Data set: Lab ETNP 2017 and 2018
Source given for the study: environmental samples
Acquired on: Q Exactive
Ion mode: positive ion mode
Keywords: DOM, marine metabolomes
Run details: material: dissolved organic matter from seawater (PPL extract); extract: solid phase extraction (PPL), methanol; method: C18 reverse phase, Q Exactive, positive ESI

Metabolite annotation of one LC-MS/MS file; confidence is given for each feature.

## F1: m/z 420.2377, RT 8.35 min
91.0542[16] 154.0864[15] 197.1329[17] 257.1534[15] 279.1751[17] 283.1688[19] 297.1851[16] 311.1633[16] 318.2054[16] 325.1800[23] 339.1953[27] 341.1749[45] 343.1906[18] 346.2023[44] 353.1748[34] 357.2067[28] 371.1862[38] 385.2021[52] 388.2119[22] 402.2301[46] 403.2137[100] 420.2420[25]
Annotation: The ion is C23H34NO6+.
Peak formulas, by exact mass: 420.2420 C23H34NO6+ precursor | 403.2137 C23H31O6+ (NH3 lost) | 388.2119 C22H30NO5+ (CH4O lost) | 385.2021 C23H29O5+ (H2O + NH3 lost) | 371.1862 C22H27O5+ (CH7NO lost) | 357.2067 C22H29O4+ (CH5NO2 lost) | 353.1748 C22H25O4+ (CH9NO2 lost) | 346.2023 C20H28NO4+ (C3H6O2 lost) | 343.1906 C21H27O4+ (C2H7NO2 lost) | 341.1749 C21H25O4+ (C2H9NO2 lost) | 339.1953 C22H27O3+ (CH7NO3 lost) | 325.1800 C21H25O3+ (C2H9NO3 lost) | 318.2054 C19H28NO3+ (C4H6O3 lost) | 311.1633 C20H23O3+ (C3H11NO3 lost) | 297.1851 C20H25O2+ (C3H9NO4 lost) | 283.1688 C19H23O2+ (C4H11NO4 lost) | 279.1751 C20H23O+ (C3H11NO5 lost) | 257.1534 C17H21O2+ (C6H13NO4 lost) | 197.1329 C15H17+ | 154.0864 C8H12NO2+ | 91.0542 C7H7+

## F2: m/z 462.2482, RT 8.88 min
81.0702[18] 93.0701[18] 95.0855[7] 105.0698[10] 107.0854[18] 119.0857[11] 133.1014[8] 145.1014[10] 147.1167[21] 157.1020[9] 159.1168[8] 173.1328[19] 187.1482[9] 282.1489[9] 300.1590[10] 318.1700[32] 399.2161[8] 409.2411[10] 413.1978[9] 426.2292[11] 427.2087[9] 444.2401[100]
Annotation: The ion is C25H36NO7+.
Peak formulas, by exact mass: 444.2401 C25H34NO6+ (H2O lost) | 426.2292 C25H32NO5+ (2 H2O lost) | 413.1978 C24H29O6+ (CH7NO lost) | 399.2161 C24H31O5+ (CH5NO2 lost) | 318.1700 C18H24NO4+ (C7H12O3 lost) | 300.1590 C18H22NO3+ (C7H14O4 lost) | 282.1489 C18H20NO2+ (C7H16O5 lost) | 187.1482 C14H19+ | 173.1328 C13H17+ | 159.1168 C12H15+ | 157.1020 C12H13+ | 147.1167 C11H15+ | 145.1014 C11H13+ | 133.1014 C10H13+ | 119.0857 C9H11+ | 107.0854 C8H11+ | 105.0698 C8H9+ | 95.0855 C7H11+ | 93.0701 C7H9+ | 81.0702 C6H9+

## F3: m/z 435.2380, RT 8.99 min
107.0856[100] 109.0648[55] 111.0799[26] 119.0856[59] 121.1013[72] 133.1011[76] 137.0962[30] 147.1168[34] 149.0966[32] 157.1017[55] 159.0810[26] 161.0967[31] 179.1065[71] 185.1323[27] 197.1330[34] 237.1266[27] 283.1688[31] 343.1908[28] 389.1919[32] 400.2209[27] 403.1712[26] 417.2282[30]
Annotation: Ion C24H35O7+, likely [M+H]+ of C24H34O7; structure open.
Peak formulas, by exact mass: 417.2282 C24H33O6+ (H2O lost) | 343.1908 C21H27O4+ (C3H8O3 lost) | 283.1688 C19H23O2+ (C5H12O5 lost) | 237.1266 C17H17O+ (C7H18O6 lost) | 197.1330 C15H17+ | 185.1323 C14H17+ | 179.1065 C11H15O2+ | 161.0967 C11H13O+ | 159.0810 C11H11O+ | 157.1017 C12H13+ | 149.0966 C10H13O+ | 147.1168 C11H15+ | 137.0962 C9H13O+ | 133.1011 C10H13+ | 121.1013 C9H13+ | 119.0856 C9H11+ | 111.0799 C7H11O+ | 109.0648 C7H9O+ | 107.0856 C8H11+
Possible structures for C24H34O7 [M+H]+ (probability): COC1=CC(C)C2CC3OC(O)CC4C(C)=C(OC)C(OC(C)=O)C(C2(C)C1=O)C34C (in silico) 0.11 | CCOC1OCC2(C(=O)OC)CCCC13C1CC4(OC)OC(=O)C=C4C(C)C1CCC23 0.09 | other 0.80

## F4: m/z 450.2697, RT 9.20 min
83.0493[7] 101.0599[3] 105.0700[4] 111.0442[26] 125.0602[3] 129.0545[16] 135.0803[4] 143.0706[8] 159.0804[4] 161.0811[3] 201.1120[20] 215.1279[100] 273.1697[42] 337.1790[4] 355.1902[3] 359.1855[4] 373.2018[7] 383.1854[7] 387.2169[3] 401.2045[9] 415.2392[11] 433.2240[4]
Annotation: Ion C21H40NO9+, likely [M+NH4]+ of C21H36O9; structure open.
Peak formulas, by exact mass: 273.1697 C14H25O5+ (C7H15NO4 lost) | 215.1279 C11H19O4+ | 201.1120 C10H17O4+ | 143.0706 C7H11O3+ | 129.0545 C6H9O3+ | 111.0442 C6H7O2+ | 105.0700 C8H9+ | 83.0493 C5H7O+

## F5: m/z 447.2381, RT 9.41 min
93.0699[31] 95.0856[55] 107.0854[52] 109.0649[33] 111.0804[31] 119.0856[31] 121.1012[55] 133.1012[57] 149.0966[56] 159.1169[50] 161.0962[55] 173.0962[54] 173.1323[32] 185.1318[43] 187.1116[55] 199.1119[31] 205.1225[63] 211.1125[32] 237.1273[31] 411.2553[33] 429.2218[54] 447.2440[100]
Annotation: The ion is C25H35O7+.
Peak formulas, by exact mass: 237.1273 C17H17O+ | 211.1125 C15H15O+ | 205.1225 C13H17O2+ | 199.1119 C14H15O+ | 187.1116 C13H15O+ | 185.1318 C14H17+ | 173.1323 C13H17+ | 173.0962 C12H13O+ | 161.0962 C11H13O+ | 159.1169 C12H15+ | 149.0966 C10H13O+ | 133.1012 C10H13+ | 121.1012 C9H13+ | 119.0856 C9H11+ | 111.0804 C7H11O+ | 109.0649 C7H9O+ | 107.0854 C8H11+ | 95.0856 C7H11+ | 93.0699 C7H9+
Possible structures for C25H34O7 [M+H]+ (probability): Atranone B, COC1=C(C(C)C)C2CC=C(C)C3OC(C)(O)C4C(=O)OC(=C(C)CCC2(C)OC1=O)C34 0.07 | C=C1C2CCC3(C)C(C(C)=O)OC(=O)CC13OC1CC(=O)C(C)(C)C(CC(=O)OC)C12C 0.06 | other 0.87

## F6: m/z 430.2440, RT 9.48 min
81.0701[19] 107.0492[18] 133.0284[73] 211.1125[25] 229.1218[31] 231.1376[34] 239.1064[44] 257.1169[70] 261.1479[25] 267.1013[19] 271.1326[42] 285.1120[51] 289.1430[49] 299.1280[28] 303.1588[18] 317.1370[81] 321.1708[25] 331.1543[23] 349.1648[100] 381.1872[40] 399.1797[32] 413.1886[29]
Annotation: Ion C21H36NO8+, likely [M+NH4]+ of C21H32O8; structure open.
Peak formulas, by exact mass: 349.1648 C19H25O6+ (C2H11NO2 lost) | 331.1543 C19H23O5+ (C2H13NO3 lost) | 321.1708 C18H25O5+ (C3H11NO3 lost) | 317.1370 C18H21O5+ (C3H15NO3 lost) | 303.1588 C18H23O4+ (C3H13NO4 lost) | 299.1280 C18H19O4+ (C3H17NO4 lost) | 231.1376 C15H19O2+ (C6H17NO6 lost) | 229.1218 C15H17O2+ | 211.1125 C15H15O+ | 133.0284 C8H5O2+ | 107.0492 C7H7O+ | 81.0701 C6H9+

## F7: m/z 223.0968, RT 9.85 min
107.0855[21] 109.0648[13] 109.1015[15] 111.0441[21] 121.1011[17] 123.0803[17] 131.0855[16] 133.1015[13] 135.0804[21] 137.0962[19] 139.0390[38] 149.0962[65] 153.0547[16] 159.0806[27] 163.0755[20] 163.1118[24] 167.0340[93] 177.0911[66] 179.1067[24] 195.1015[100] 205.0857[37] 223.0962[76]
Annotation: The ion is C12H15O4+.
Peak formulas, by exact mass: 223.0962 C12H15O4+ precursor | 205.0857 C12H13O3+ (H2O lost) | 195.1015 C11H15O3+ (CO lost) | 179.1067 C11H15O2+ (CO2 lost) | 177.0911 C11H13O2+ (CH2O2 lost) | 167.0340 C8H7O4+ (C4H8 lost) | 163.0755 C10H11O2+ (C2H4O2 lost) | 159.0806 C11H11O+ (CH2O2 + H2O lost) | 153.0547 C8H9O3+ (C4H6O lost) | 149.0962 C10H13O+ (C2H2O3 lost) | 139.0390 C7H7O3+ (C5H8O lost) | 137.0962 C9H13O+ (C3H2O3 lost) | 135.0804 C9H11O+ (C3H4O3 lost) | 133.1015 C10H13+ (C2H2O4 lost) | 131.0855 C10H11+ (C2H4O4 lost) | 123.0803 C8H11O+ (C4H4O3 lost) | 121.1011 C9H13+ (C3H2O4 lost) | 111.0441 C6H7O2+ (C6H8O2 lost) | 109.1015 C8H13+ (C4H2O4 lost) | 109.0648 C7H9O+ (C5H6O3 lost) | 107.0855 C8H11+ (C4H4O4 lost)

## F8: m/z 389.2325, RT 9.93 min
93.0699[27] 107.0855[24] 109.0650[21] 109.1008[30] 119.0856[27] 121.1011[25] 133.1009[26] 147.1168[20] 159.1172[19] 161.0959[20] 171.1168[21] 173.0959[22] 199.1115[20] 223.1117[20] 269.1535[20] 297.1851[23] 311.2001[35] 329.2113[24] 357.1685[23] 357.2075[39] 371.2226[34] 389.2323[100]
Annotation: The ion is C23H33O5+.
Peak formulas, by exact mass: 389.2323 C23H33O5+ precursor | 371.2226 C23H31O4+ (H2O lost) | 357.2075 C22H29O4+ (CH4O lost) | 329.2113 C21H29O3+ (C2H4O2 lost) | 311.2001 C21H27O2+ (C2H6O3 lost) | 297.1851 C20H25O2+ (C3H8O3 lost) | 269.1535 C18H21O2+ (C5H12O3 lost) | 199.1115 C14H15O+ (C9H18O4 lost) | 173.0959 C12H13O+ | 171.1168 C13H15+ | 161.0959 C11H13O+ | 159.1172 C12H15+ | 147.1168 C11H15+ | 133.1009 C10H13+ | 121.1011 C9H13+ | 119.0856 C9H11+ | 109.1008 C8H13+ | 109.0650 C7H9O+ | 107.0855 C8H11+ | 93.0699 C7H9+

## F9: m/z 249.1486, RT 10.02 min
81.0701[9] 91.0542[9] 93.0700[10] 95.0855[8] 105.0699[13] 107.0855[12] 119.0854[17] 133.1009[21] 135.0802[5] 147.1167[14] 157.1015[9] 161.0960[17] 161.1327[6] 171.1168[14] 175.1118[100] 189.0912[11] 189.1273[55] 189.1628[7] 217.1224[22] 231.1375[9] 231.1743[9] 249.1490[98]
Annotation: Level 3: related to the [M+H-H2O]+ ion of Walleminone, C=C1CC(O)C(O)C(C)C(=O)CC2C1CC2(C)C, with +O -H2 (+13.9793 Da). 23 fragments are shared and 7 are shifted. That gives C15H21O3+. Likely change: CH2 oxidized to a carbonyl. The scaffold is a hypothesis.
Peak formulas, by exact mass: 249.1490 C15H21O3+ precursor | 231.1375 C15H19O2+ (H2O lost) | 189.1273 C13H17O+ (C2H4O2 lost) | 189.0912 C12H13O2+ (C3H8O lost) | 175.1118 C12H15O+ (C3H6O2 lost) | 171.1168 C13H15+ (C2H6O3 lost) | 161.1327 C12H17+ (C3H4O3 lost) | 161.0960 C11H13O+ (C4H8O2 lost) | 157.1015 C12H13+ (C3H8O3 lost) | 147.1167 C11H15+ (C4H6O3 lost) | 135.0802 C9H11O+ (C6H10O2 lost) | 133.1009 C10H13+ (C5H8O3 lost) | 119.0854 C9H11+ (C6H10O3 lost) | 107.0855 C8H11+ (C7H10O3 lost) | 105.0699 C8H9+ (C7H12O3 lost) | 95.0855 C7H11+ (C8H10O3 lost) | 93.0700 C7H9+ (C8H12O3 lost) | 91.0542 C7H7+ (C8H14O3 lost) | 81.0701 C6H9+ (C9H12O3 lost)

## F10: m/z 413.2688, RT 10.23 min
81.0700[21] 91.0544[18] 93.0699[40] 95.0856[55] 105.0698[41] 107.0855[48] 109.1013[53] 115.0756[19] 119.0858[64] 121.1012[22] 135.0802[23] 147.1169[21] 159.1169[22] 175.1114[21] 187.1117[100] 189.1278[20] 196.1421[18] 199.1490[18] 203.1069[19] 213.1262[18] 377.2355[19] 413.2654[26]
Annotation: The ion is C26H37O4+.
Peak formulas, by exact mass: 413.2654 C26H37O4+ precursor | 203.1069 C13H15O2+ | 199.1490 C15H19+ | 189.1278 C13H17O+ | 187.1117 C13H15O+ | 175.1114 C12H15O+ | 159.1169 C12H15+ | 147.1169 C11H15+ | 135.0802 C9H11O+ | 121.1012 C9H13+ | 119.0858 C9H11+ | 115.0756 C6H11O2+ | 109.1013 C8H13+ | 107.0855 C8H11+ | 105.0698 C8H9+ | 95.0856 C7H11+ | 93.0699 C7H9+ | 91.0544 C7H7+ | 81.0700 C6H9+

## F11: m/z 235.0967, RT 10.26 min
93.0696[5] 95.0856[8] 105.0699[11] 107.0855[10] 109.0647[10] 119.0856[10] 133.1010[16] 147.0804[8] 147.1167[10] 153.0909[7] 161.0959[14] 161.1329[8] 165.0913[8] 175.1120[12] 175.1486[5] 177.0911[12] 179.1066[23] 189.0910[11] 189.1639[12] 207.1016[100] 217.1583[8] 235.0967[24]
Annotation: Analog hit: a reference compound | CC1=C2C3OC(=O)C(C)(O)C3CCC2(C)CCC1=O | [M+H]+ | delta -30.0470 | -C2H6. 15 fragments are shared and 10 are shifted. Formula C13H14O4, [M+H]+. Treat the relationship as a lead only.
Peak formulas, by exact mass: 235.0967 C13H15O4+ precursor | 207.1016 C12H15O3+ (CO lost) | 189.0910 C12H13O2+ (CH2O2 lost) | 179.1066 C11H15O2+ (C2O2 lost) | 165.0913 C10H13O2+ (C3H2O2 lost) | 161.0959 C11H13O+ (C2H2O3 lost) | 153.0909 C9H13O2+ (C4H2O2 lost) | 147.1167 C11H15+ (C2O4 lost) | 147.0804 C10H11O+ (C3H4O3 lost) | 133.1010 C10H13+ (C3H2O4 lost) | 119.0856 C9H11+ (C4H4O4 lost) | 107.0855 C8H11+ (C5H4O4 lost) | 105.0699 C8H9+ (C5H6O4 lost) | 95.0856 C7H11+ (C6H4O4 lost) | 93.0696 C7H9+ (C6H6O4 lost)

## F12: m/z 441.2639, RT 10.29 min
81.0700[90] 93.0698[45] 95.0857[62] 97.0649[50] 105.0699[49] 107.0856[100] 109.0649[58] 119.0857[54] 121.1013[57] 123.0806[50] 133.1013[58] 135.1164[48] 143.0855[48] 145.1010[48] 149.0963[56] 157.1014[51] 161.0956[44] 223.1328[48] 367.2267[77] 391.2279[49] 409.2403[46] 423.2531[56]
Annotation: The ion is C27H37O5+.
Peak formulas, by exact mass: 423.2531 C27H35O4+ (H2O lost) | 391.2279 C26H31O3+ (CH6O2 lost) | 367.2267 C24H31O3+ (C3H6O2 lost) | 223.1328 C13H19O3+ | 161.0956 C11H13O+ | 157.1014 C12H13+ | 149.0963 C10H13O+ | 145.1010 C11H13+ | 143.0855 C11H11+ | 135.1164 C10H15+ | 133.1013 C10H13+ | 123.0806 C8H11O+ | 121.1013 C9H13+ | 119.0857 C9H11+ | 109.0649 C7H9O+ | 107.0856 C8H11+ | 105.0699 C8H9+ | 97.0649 C6H9O+ | 95.0857 C7H11+ | 93.0698 C7H9+ | 81.0700 C6H9+
Possible structures for C27H36O5 [M+H]+ (probability): COC1(C)C=C(C)C(C(C)=CC=CC=CC=CC2(C)C3OC(=O)C2(C)C(=O)C3C)OC1C 0.08 | Wortmannilactone I2, COC1OC(C)C(C)=CC1(C)C(C)=CC=CC=CC=CC1(C)C2OC(=O)C1(C)C(=O)C2C 0.04 | other 0.88

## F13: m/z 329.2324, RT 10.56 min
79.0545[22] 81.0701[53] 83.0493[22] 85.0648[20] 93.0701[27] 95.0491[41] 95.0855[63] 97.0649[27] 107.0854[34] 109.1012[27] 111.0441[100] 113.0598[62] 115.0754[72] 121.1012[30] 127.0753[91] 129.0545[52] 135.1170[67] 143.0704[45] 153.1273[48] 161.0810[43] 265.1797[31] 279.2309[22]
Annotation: The ion is C18H33O5+.
Peak formulas, by exact mass: 265.1797 C16H25O3+ (C2H8O2 lost) | 161.0810 C7H13O4+ (C11H20O lost) | 153.1273 C10H17O+ (C8H16O4 lost) | 143.0704 C7H11O3+ (C11H22O2 lost) | 135.1170 C10H15+ (C8H18O5 lost) | 129.0545 C6H9O3+ | 127.0753 C7H11O2+ | 121.1012 C9H13+ | 115.0754 C6H11O2+ | 113.0598 C6H9O2+ | 111.0441 C6H7O2+ | 109.1012 C8H13+ | 107.0854 C8H11+ | 97.0649 C6H9O+ | 95.0855 C7H11+ | 95.0491 C6H7O+ | 93.0701 C7H9+ | 85.0648 C5H9O+ | 83.0493 C5H7O+ | 81.0701 C6H9+ | 79.0545 C6H7+

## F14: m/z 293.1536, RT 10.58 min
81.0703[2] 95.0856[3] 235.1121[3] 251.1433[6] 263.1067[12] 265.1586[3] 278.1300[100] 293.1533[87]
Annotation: The ion is C20H21O2+.
Peak formulas, by exact mass: 293.1533 C20H21O2+ precursor | 278.1300 C19H18O2+• | 263.1067 C18H15O2+ (C2H6 lost) | 251.1433 C18H19O+ (C2H2O lost)

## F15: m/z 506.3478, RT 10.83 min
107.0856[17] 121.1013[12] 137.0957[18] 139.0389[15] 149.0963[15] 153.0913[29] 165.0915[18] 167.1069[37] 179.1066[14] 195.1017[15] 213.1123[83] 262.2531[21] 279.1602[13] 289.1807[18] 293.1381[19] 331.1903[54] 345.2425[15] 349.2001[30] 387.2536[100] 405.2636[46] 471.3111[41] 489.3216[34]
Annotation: The ion is C29H48NO6+.
Peak formulas, by exact mass: 489.3216 C29H45O6+ (NH3 lost) | 471.3111 C29H43O5+ (H2O + NH3 lost) | 405.2636 C24H37O5+ (C5H11NO lost) | 387.2536 C24H35O4+ (C5H13NO2 lost) | 349.2001 C20H29O5+ (C9H19NO lost) | 345.2425 C22H33O3+ (C7H15NO3 lost) | 331.1903 C20H27O4+ (C9H21NO2 lost) | 293.1381 C16H21O5+ | 289.1807 C18H25O3+ | 279.1602 C16H23O4+ | 262.2531 C18H32N+ | 213.1123 C11H17O4+ | 195.1017 C11H15O3+ | 179.1066 C11H15O2+ | 167.1069 C10H15O2+ | 165.0915 C10H13O2+ | 153.0913 C9H13O2+ | 149.0963 C10H13O+ | 139.0389 C7H7O3+ | 137.0957 C9H13O+ | 121.1013 C9H13+ | 107.0856 C8H11+

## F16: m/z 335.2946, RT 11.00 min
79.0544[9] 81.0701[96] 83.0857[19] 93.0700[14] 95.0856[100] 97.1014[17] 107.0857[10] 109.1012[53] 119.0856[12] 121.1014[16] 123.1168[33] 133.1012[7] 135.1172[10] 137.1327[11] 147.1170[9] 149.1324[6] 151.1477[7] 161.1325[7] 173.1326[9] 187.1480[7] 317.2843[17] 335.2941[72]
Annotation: The ion is C22H39O2+.
Peak formulas, by exact mass: 335.2941 C22H39O2+ precursor | 317.2843 C22H37O+ (H2O lost) | 173.1326 C13H17+ (C9H22O2 lost) | 161.1325 C12H17+ (C10H22O2 lost) | 151.1477 C11H19+ (C11H20O2 lost) | 149.1324 C11H17+ (C11H22O2 lost) | 147.1170 C11H15+ (C11H24O2 lost) | 137.1327 C10H17+ (C12H22O2 lost) | 135.1172 C10H15+ | 133.1012 C10H13+ | 123.1168 C9H15+ | 121.1014 C9H13+ | 119.0856 C9H11+ | 109.1012 C8H13+ | 107.0857 C8H11+ | 97.1014 C7H13+ | 95.0856 C7H11+ | 93.0700 C7H9+ | 83.0857 C6H11+ | 81.0701 C6H9+ | 79.0544 C6H7+

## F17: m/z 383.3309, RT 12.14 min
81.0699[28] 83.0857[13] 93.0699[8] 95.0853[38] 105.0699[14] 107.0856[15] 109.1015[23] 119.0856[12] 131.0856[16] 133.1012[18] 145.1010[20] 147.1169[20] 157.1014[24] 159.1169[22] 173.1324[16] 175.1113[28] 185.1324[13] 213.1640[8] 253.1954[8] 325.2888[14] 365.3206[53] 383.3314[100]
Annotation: The ion is C27H43O+. Likely class: Steroids and steroid derivatives.
Peak formulas, by exact mass: 383.3314 C27H43O+ precursor | 365.3206 C27H41+ (H2O lost) | 325.2888 C24H37+ (C3H6O lost) | 253.1954 C19H25+ (C8H18O lost) | 213.1640 C16H21+ (C11H22O lost) | 185.1324 C14H17+ (C13H26O lost) | 175.1113 C12H15O+ | 173.1324 C13H17+ | 159.1169 C12H15+ | 157.1014 C12H13+ | 147.1169 C11H15+ | 145.1010 C11H13+ | 133.1012 C10H13+ | 131.0856 C10H11+ | 119.0856 C9H11+ | 109.1015 C8H13+ | 107.0856 C8H11+ | 105.0699 C8H9+ | 95.0853 C7H11+ | 93.0699 C7H9+ | 83.0857 C6H11+ | 81.0699 C6H9+
